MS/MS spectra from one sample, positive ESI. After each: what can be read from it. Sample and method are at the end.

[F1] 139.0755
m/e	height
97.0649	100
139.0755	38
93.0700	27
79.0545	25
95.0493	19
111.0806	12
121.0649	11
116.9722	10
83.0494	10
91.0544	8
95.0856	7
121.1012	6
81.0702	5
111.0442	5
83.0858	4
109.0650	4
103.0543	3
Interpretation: The ion is C8H11O2+. Confidence 1.00. It comes off at 555 s.
Peak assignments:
  m/z 79.0545 C6H7+ (C2H4O2 lost)
  m/z 81.0702 C6H9+ (C2H2O2 lost)
  m/z 83.0494 C5H7O+ (C3H4O lost)
  m/z 83.0858 C6H11+ (C2O2 lost)
  m/z 91.0544 C7H7+ (CH4O2 lost)
  m/z 93.0700 C7H9+ (CH2O2 lost)
  m/z 95.0493 C6H7O+ (C2H4O lost)
  m/z 95.0856 C7H11+ (CO2 lost)
  m/z 97.0649 C6H9O+ (C2H2O lost)
  m/z 109.0650 C7H9O+ (CH2O lost)
  m/z 111.0442 C6H7O2+ (C2H4 lost)
  m/z 111.0806 C7H11O+ (CO lost)
  m/z 121.0649 C8H9O+ (H2O lost)
  m/z 139.0755 precursor

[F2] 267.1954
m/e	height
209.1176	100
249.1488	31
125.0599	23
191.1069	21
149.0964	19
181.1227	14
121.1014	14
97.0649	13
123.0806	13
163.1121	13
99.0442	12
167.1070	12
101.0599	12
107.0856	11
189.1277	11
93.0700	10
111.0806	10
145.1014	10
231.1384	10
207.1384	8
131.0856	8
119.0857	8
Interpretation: The ion is C16H27O3+. Confidence 0.94. It comes off at 545 s.
Peak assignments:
  m/z 93.0700 C7H9+
  m/z 97.0649 C6H9O+
  m/z 99.0442 C5H7O2+
  m/z 101.0599 C5H9O2+
  m/z 107.0856 C8H11+
  m/z 111.0806 C7H11O+
  m/z 119.0857 C9H11+
  m/z 121.1014 C9H13+
  m/z 123.0806 C8H11O+
  m/z 125.0599 C7H9O2+
  m/z 131.0856 C10H11+
  m/z 145.1014 C11H13+
  m/z 149.0964 C10H13O+
  m/z 163.1121 C11H15O+
  m/z 167.1070 C10H15O2+
  m/z 181.1227 C11H17O2+ (C5H10O lost)
  m/z 189.1277 C13H17O+ (C3H10O2 lost)
  m/z 207.1384 C13H19O2+ (C3H8O lost)
  m/z 209.1176 C12H17O3+ (C4H10 lost)

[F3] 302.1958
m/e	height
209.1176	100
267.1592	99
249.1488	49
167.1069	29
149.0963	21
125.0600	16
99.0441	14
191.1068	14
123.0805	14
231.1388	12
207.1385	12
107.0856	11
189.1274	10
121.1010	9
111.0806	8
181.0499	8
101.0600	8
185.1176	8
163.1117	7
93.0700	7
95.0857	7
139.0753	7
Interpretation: The ion is C15H28NO5+. Confidence 1.00. It comes off at 547 s.
Peak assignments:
  m/z 93.0700 C7H9+
  m/z 95.0857 C7H11+
  m/z 99.0441 C5H7O2+
  m/z 101.0600 C5H9O2+
  m/z 107.0856 C8H11+
  m/z 111.0806 C7H11O+
  m/z 121.1010 C9H13+
  m/z 123.0805 C8H11O+
  m/z 125.0600 C7H9O2+
  m/z 139.0753 C8H11O2+
  m/z 149.0963 C10H13O+
  m/z 163.1117 C11H15O+
  m/z 167.1069 C10H15O2+
  m/z 185.1176 C10H17O3+
  m/z 189.1274 C13H17O+
  m/z 191.1068 C12H15O2+
  m/z 207.1385 C13H19O2+ (C2H9NO3 lost)
  m/z 209.1176 C12H17O3+ (C3H11NO2 lost)
  m/z 231.1388 C15H19O2+ (H9NO3 lost)
  m/z 249.1488 C15H21O3+ (2 H2O + NH3 lost)
  m/z 267.1592 C15H23O4+ (H2O + NH3 lost)

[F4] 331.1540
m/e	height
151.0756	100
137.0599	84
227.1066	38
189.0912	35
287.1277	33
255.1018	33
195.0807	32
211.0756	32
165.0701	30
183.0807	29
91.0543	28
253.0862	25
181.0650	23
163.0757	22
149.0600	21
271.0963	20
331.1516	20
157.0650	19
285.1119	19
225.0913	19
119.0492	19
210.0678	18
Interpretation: The ion is C19H23O5+. Confidence 1.00. It comes off at 553 s.
Peak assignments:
  m/z 91.0543 C7H7+
  m/z 119.0492 C8H7O+
  m/z 137.0599 C8H9O2+
  m/z 149.0600 C9H9O2+
  m/z 151.0756 C9H11O2+
  m/z 157.0650 C11H9O+
  m/z 163.0757 C10H11O2+
  m/z 165.0701 C13H9+
  m/z 181.0650 C13H9O+
  m/z 183.0807 C13H11O+
  m/z 189.0912 C12H13O2+
  m/z 195.0807 C14H11O+
  m/z 210.0678 C14H10O2+•
  m/z 211.0756 C14H11O2+
  m/z 225.0913 C15H13O2+
  m/z 227.1066 C15H15O2+
  m/z 253.0862 C16H13O3+ (C3H10O2 lost)
  m/z 255.1018 C16H15O3+ (C3H8O2 lost)
  m/z 271.0963 C16H15O4+ (C3H8O lost)
  m/z 285.1119 C17H17O4+ (C2H6O lost)
  m/z 287.1277 C17H19O4+ (C2H4O lost)
  m/z 331.1516 precursor

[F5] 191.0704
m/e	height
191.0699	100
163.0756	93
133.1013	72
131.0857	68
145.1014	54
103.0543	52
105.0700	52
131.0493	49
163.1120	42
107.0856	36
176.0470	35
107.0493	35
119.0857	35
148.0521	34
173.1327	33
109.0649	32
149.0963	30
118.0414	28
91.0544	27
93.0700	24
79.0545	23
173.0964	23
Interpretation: The ion is C11H11O3+. Confidence 0.97. It comes off at 553 s.
Peak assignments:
  m/z 79.0545 C6H7+
  m/z 91.0544 C7H7+
  m/z 93.0700 C7H9+ (C4H2O3 lost)
  m/z 103.0543 C8H7+ (C3H4O3 lost)
  m/z 105.0700 C8H9+ (C3H2O3 lost)
  m/z 107.0493 C7H7O+ (C4H4O2 lost)
  m/z 107.0856 C8H11+ (C3O3 lost)
  m/z 109.0649 C7H9O+ (C4H2O2 lost)
  m/z 118.0414 C8H6O+•
  m/z 119.0857 C9H11+ (C2O3 lost)
  m/z 131.0493 C9H7O+ (C2H4O2 lost)
  m/z 148.0521 C9H8O2+•
  m/z 163.0756 C10H11O2+ (CO lost)
  m/z 176.0470 C10H8O3+•
  m/z 191.0699 precursor

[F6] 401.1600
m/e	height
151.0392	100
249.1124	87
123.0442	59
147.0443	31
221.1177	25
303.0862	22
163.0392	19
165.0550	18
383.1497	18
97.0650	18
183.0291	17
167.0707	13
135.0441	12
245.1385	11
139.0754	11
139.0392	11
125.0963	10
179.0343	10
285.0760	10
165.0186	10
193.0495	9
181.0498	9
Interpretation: The ion is C22H25O7+. Class: Flavonoids. Confidence 0.99. It comes off at 554 s.
Peak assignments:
  m/z 97.0650 C6H9O+
  m/z 123.0442 C7H7O2+
  m/z 125.0963 C8H13O+
  m/z 135.0441 C8H7O2+
  m/z 139.0392 C7H7O3+
  m/z 139.0754 C8H11O2+
  m/z 147.0443 C9H7O2+
  m/z 151.0392 C8H7O3+
  m/z 163.0392 C9H7O3+
  m/z 165.0186 C8H5O4+
  m/z 165.0550 C9H9O3+
  m/z 167.0707 C9H11O3+
  m/z 179.0343 C9H7O4+
  m/z 181.0498 C9H9O4+
  m/z 183.0291 C8H7O5+
  m/z 193.0495 C10H9O4+
  m/z 221.1177 C13H17O3+
  m/z 249.1124 C14H17O4+
  m/z 285.0760 C16H13O5+
  m/z 303.0862 C16H15O6+ (C6H10O lost)
  m/z 383.1497 C22H23O6+ (H2O lost)

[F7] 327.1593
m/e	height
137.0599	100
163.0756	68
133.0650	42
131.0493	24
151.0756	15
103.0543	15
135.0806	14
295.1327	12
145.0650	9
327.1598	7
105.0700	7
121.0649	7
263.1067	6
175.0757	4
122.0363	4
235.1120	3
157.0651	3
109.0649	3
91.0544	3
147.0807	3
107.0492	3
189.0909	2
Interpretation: The ion is C20H23O4+. Confidence 1.00. It comes off at 546 s.
Peak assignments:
  m/z 103.0543 C8H7+
  m/z 105.0700 C8H9+
  m/z 121.0649 C8H9O+
  m/z 131.0493 C9H7O+
  m/z 133.0650 C9H9O+
  m/z 135.0806 C9H11O+
  m/z 137.0599 C8H9O2+
  m/z 145.0650 C10H9O+
  m/z 151.0756 C9H11O2+
  m/z 163.0756 C10H11O2+
  m/z 175.0757 C11H11O2+
  m/z 263.1067 C18H15O2+ (C2H8O2 lost)
  m/z 295.1327 C19H19O3+ (CH4O lost)
  m/z 327.1598 precursor
Possible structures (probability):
  Secoisolariciresinol, COc1cc(CC(CO)C(CO)Cc2ccc(O)c(OC)c2)ccc1O as [M+H-2H2O]+ 30%
  COc1ccc2c(c1)CC(C1COc3ccc(OC)cc3C1)CO2 as [M+H]+ 3%
  not listed 67%

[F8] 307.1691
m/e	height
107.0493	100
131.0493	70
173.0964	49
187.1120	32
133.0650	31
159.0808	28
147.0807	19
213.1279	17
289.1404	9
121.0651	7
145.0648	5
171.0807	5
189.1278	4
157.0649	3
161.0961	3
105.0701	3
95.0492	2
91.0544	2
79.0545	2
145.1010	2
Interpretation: The ion is C21H23O2+. Confidence 0.98. It comes off at 546 s.
Peak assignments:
  m/z 107.0493 C7H7O+
  m/z 121.0651 C8H9O+
  m/z 131.0493 C9H7O+
  m/z 133.0650 C9H9O+
  m/z 145.0648 C10H9O+
  m/z 147.0807 C10H11O+
  m/z 159.0808 C11H11O+
  m/z 171.0807 C12H11O+
  m/z 173.0964 C12H13O+
  m/z 187.1120 C13H15O+
  m/z 213.1279 C15H17O+ (C6H6O lost)

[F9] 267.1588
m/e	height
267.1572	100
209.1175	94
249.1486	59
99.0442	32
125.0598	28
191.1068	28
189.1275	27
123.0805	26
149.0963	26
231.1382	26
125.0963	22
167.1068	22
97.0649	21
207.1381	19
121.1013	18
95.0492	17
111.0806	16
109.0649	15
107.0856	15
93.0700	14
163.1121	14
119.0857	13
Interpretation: No annotation. It comes off at 552 s.

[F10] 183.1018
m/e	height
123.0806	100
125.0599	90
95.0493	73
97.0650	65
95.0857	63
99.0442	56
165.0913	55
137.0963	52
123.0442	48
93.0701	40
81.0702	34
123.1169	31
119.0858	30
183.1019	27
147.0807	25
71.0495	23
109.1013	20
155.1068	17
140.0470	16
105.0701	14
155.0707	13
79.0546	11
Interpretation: The ion is C10H15O3+. Confidence 0.98. It comes off at 547 s.
Peak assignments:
  m/z 71.0495 C4H7O+
  m/z 79.0546 C6H7+
  m/z 81.0702 C6H9+
  m/z 93.0701 C7H9+ (C3H6O3 lost)
  m/z 95.0493 C6H7O+ (C4H8O2 lost)
  m/z 95.0857 C7H11+ (C3H4O3 lost)
  m/z 97.0650 C6H9O+ (C4H6O2 lost)
  m/z 99.0442 C5H7O2+ (C5H8O lost)
  m/z 105.0701 C8H9+ (C2H6O3 lost)
  m/z 109.1013 C8H13+ (C2H2O3 lost)
  m/z 119.0858 C9H11+ (CH2O2 + H2O lost)
  m/z 123.0442 C7H7O2+ (C3H8O lost)
  m/z 123.0806 C8H11O+ (C2H4O2 lost)
  m/z 125.0599 C7H9O2+ (C3H6O lost)
  m/z 137.0963 C9H13O+ (CH2O2 lost)
  m/z 140.0470 C7H8O3+•
  m/z 147.0807 C10H11O+ (2 H2O lost)
  m/z 155.0707 C8H11O3+ (C2H4 lost)
  m/z 155.1068 C9H15O2+ (CO lost)
  m/z 165.0913 C10H13O2+ (H2O lost)
  m/z 183.1019 precursor

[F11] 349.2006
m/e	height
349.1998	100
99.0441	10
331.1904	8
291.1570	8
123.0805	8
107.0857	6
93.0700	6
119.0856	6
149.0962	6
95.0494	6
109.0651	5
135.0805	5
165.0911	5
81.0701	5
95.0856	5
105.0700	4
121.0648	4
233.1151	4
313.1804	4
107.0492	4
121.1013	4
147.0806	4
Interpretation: The ion is C20H29O5+. Confidence 0.99. It comes off at 555 s.
Peak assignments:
  m/z 81.0701 C6H9+
  m/z 93.0700 C7H9+
  m/z 95.0494 C6H7O+
  m/z 95.0856 C7H11+
  m/z 99.0441 C5H7O2+
  m/z 105.0700 C8H9+
  m/z 107.0492 C7H7O+
  m/z 107.0857 C8H11+
  m/z 109.0651 C7H9O+
  m/z 119.0856 C9H11+
  m/z 121.0648 C8H9O+
  m/z 121.1013 C9H13+
  m/z 123.0805 C8H11O+
  m/z 135.0805 C9H11O+
  m/z 147.0806 C10H11O+
  m/z 149.0962 C10H13O+
  m/z 165.0911 C10H13O2+
  m/z 313.1804 C20H25O3+ (2 H2O lost)
  m/z 331.1904 C20H27O4+ (H2O lost)
  m/z 349.1998 precursor

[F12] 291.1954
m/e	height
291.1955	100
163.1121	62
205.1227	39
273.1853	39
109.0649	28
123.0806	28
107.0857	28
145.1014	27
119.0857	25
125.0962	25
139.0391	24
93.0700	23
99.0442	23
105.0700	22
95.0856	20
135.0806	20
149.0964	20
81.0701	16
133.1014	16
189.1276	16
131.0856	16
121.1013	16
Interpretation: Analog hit: Dihydroartemisinin | CC1CCC2C(C)C(O)OC3OC4(C)CCC1C32OO4 | [M+H-2H2O]+ | delta +42.0470 | +C3H6. (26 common, 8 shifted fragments) That gives C18H27O3+. The link is tentative. It comes off at 549 s.
Peak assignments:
  m/z 81.0701 C6H9+
  m/z 93.0700 C7H9+
  m/z 95.0856 C7H11+
  m/z 105.0700 C8H9+
  m/z 107.0857 C8H11+
  m/z 109.0649 C7H9O+
  m/z 119.0857 C9H11+
  m/z 121.1013 C9H13+
  m/z 123.0806 C8H11O+
  m/z 125.0962 C8H13O+
  m/z 131.0856 C10H11+
  m/z 133.1014 C10H13+
  m/z 135.0806 C9H11O+
  m/z 145.1014 C11H13+
  m/z 149.0964 C10H13O+
  m/z 163.1121 C11H15O+
  m/z 189.1276 C13H17O+
  m/z 273.1853 C18H25O2+ (H2O lost)
  m/z 291.1955 precursor

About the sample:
Source: Solanum lycopersicum
MS platform: Q Exactive
Method: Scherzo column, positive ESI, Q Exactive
Extract: methanol-water (1:1)
Material: Mesocarp
Study: Tomato Endophyte Positive Mode
